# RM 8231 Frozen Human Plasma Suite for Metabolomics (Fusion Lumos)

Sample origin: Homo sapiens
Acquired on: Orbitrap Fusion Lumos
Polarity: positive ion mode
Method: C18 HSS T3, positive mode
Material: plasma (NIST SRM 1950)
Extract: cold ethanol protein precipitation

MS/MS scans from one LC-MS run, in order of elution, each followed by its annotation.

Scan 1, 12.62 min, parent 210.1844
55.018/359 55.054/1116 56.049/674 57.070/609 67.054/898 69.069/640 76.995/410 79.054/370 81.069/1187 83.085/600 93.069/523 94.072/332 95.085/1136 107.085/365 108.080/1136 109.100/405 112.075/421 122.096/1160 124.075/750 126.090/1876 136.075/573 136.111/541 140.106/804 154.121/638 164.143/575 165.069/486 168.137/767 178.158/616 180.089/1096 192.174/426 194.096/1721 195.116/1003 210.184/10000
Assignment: Composition C13H24NO+; not identified further. (p = 0.98).
Peaks: 210.184: C13H24NO+ (precursor); 192.174: C13H22N+ loss of H2O; 178.158: C12H20N+ loss of CH4O; 168.137: C10H18NO+ loss of C3H6; 154.121: C9H16NO+ loss of C4H8; 140.106: C8H14NO+ loss of C5H10; 136.111: C9H14N+ loss of C4H10O; 126.090: C7H12NO+ loss of C6H12; 124.075: C7H10NO+ loss of C6H14; 122.096: C8H12N+ loss of C5H12O; 112.075: C6H10NO+ loss of C7H14; 109.100: C8H13+ loss of C5H11NO; 108.080: C7H10N+ loss of C6H14O; 107.085: C8H11+ loss of C5H13NO; 95.085: C7H11+ loss of C6H13NO; 93.069: C7H9+ loss of C6H15NO; 83.085: C6H11+ loss of C7H13NO; 81.069: C6H9+ loss of C7H15NO; 79.054: C6H7+ loss of C7H17NO; 69.069: C5H9+ loss of C8H15NO; 67.054: C5H7+ loss of C8H17NO; 57.070: C4H9+ loss of C9H15NO; 56.049: C3H6N+ loss of C10H18O; 55.054: C4H7+ loss of C9H17NO; 55.018: C3H3O+ loss of C10H21N

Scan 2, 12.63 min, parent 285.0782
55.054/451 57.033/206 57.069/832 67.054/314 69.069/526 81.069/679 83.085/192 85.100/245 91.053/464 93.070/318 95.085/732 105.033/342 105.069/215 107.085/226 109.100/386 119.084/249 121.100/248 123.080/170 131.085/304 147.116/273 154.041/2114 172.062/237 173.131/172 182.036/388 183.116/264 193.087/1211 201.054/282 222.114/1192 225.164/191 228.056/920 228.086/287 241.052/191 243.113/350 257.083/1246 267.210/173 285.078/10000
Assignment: Ion C16H14ClN2O+, likely [M+H]+ of C16H13ClN2O; structure open. (p = 0.97).
Peaks: 285.078: C16H14ClN2O+ (precursor); 257.083: C15H14ClN2+ loss of CO; 241.052: C14H10ClN2+ loss of C2H4O; 228.056: C14H11ClN+ loss of C2H3NO; 222.114: C15H14N2+•; 193.087: C14H11N+•; 182.036: C9H9ClNO+ loss of C7H5N; 172.062: C10H8N2O+•; 154.041: C8H9ClN+ loss of C8H5NO; 131.085: C10H11+ loss of C6H3ClN2O; 123.080: C8H11O+ loss of C8H3ClN2; 119.084: C9H11+ loss of C7H3ClN2O; 107.085: C8H11+ loss of C8H3ClN2O; 105.069: C8H9+ loss of C8H5ClN2O; 105.033: C7H5O+ loss of C9H9ClN2; 93.070: C7H9+ loss of C9H5ClN2O; 91.053: C7H7+ loss of C9H7ClN2O; 81.069: C6H9+; 69.069: C5H9+; 67.054: C5H7+; 57.069: C4H9+; 57.033: C3H5O+; 55.054: C4H7+

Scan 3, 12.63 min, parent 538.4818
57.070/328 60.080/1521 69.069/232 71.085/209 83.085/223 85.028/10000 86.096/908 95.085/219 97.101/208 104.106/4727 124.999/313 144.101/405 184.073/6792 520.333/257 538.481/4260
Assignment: acylcarnitine; CAR 26:1; C33H63NO4; [M+H]+.
Peaks: 538.481: C33H64NO4+ (precursor); 184.073: C9H12O4+•; 144.101: C7H14NO2+; 104.106: C5H14NO+; 86.096: C5H12N+; 85.028: C4H5O2+; 60.080: C3H10N+

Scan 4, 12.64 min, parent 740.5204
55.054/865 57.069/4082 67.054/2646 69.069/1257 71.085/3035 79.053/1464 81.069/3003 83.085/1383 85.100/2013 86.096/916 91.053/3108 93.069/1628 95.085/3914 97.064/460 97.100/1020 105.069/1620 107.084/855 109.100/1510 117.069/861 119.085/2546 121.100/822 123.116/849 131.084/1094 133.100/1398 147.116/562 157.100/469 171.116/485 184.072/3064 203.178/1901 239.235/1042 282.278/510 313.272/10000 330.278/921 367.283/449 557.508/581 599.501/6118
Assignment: Composition C41H75NO8P+; not identified further. (p = 1.00).
Peaks: 330.278: C22H36NO+; 313.272: C19H37O3+; 282.278: C18H36NO+; 239.235: C16H31O+; 203.178: C15H23+; 184.072: C5H15NO4P+; 171.116: C13H15+; 157.100: C12H13+; 147.116: C11H15+; 133.100: C10H13+; 131.084: C10H11+; 123.116: C9H15+; 121.100: C9H13+; 119.085: C9H11+; 117.069: C9H9+; 109.100: C8H13+; 107.084: C8H11+; 105.069: C8H9+; 97.100: C7H13+; 97.064: C6H9O+; 95.085: C7H11+; 93.069: C7H9+; 91.053: C7H7+; 86.096: C5H12N+; 85.100: C6H13+; 83.085: C6H11+; 81.069: C6H9+; 79.053: C6H7+; 71.085: C5H11+; 69.069: C5H9+; 67.054: C5H7+; 57.069: C4H9+; 55.054: C4H7+

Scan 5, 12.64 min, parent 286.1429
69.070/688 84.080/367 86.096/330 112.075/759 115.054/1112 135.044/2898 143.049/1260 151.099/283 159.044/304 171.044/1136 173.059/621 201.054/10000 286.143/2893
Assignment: Neutral formula C17H19NO3 ([M+H]+); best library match Piperine, SMILES O=C(C=CC=Cc1ccc2c(c1)OCO2)N1CCCCC1.
Peaks: 286.143: C17H20NO3+ (precursor); 201.054: C12H9O3+ loss of C5H11N; 173.059: C11H9O2+ loss of C6H11NO; 171.044: C11H7O2+ loss of C6H13NO; 159.044: C10H7O2+ loss of C7H13NO; 143.049: C10H7O+ loss of C7H13NO2; 135.044: C8H7O2+ loss of C9H13NO; 115.054: C9H7+ loss of C8H13NO3; 112.075: C6H10NO+ loss of C11H10O2; 86.096: C5H12N+; 84.080: C5H10N+ tetrahydropyridinium (piperidine type); 69.070: C5H9+

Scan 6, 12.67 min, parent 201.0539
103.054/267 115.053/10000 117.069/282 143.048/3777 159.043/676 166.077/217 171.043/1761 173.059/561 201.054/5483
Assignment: Composition C12H9O3+; not identified further. (p = 1.00).
Peaks: 201.054: C12H9O3+ (precursor); 173.059: C11H9O2+ loss of CO; 171.043: C11H7O2+ loss of CH2O; 159.043: C10H7O2+ loss of C2H2O; 143.048: C10H7O+ loss of C2H2O2; 115.053: C9H7+ loss of C3H2O3

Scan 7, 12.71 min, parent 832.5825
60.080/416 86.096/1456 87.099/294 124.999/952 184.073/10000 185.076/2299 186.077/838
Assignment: [M+H]+ of PC 40:7, C48H82NO8P (rule-based lipid annotation). Sum composition; the individual chains are not resolved.
Peaks: 184.073: C5H15NO4P+; 124.999: C2H6O4P+; 86.096: C5H12N+; 60.080: C3H10N+

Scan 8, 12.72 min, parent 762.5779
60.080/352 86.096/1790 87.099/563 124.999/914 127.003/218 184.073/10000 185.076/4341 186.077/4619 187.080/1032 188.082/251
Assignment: Not annotated.
